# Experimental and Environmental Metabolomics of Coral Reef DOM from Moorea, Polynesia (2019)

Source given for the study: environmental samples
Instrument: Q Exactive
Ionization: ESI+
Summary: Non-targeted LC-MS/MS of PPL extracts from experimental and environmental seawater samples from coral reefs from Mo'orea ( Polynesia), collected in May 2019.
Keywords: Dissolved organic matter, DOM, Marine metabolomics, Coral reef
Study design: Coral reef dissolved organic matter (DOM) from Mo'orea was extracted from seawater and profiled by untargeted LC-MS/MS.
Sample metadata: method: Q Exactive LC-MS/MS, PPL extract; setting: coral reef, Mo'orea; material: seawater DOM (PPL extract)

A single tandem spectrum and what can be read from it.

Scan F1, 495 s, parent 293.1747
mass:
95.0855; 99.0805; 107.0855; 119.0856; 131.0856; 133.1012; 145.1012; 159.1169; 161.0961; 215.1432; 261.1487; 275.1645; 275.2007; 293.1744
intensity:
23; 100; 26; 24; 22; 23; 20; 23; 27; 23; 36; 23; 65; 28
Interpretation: The ion is C17H25O4+.
Peaks:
- 95.0855 = C7H11+ (C10H14O4 lost)
- 99.0805 = C6H11O+ (C11H14O3 lost)
- 107.0855 = C8H11+ (C9H14O4 lost)
- 119.0856 = C9H11+ (C8H14O4 lost)
- 131.0856 = C10H11+ (C7H14O4 lost)
- 133.1012 = C10H13+ (C7H12O4 lost)
- 145.1012 = C11H13+ (C6H12O4 lost)
- 159.1169 = C12H15+ (C5H10O4 lost)
- 161.0961 = C11H13O+ (C6H12O3 lost)
- 215.1432 = C15H19O+ (C2H6O3 lost)
- 261.1487 = C16H21O3+ (CH4O lost)
- 275.1645 = C17H23O3+ (H2O lost)
- 293.1744 = C17H25O4+ (precursor)
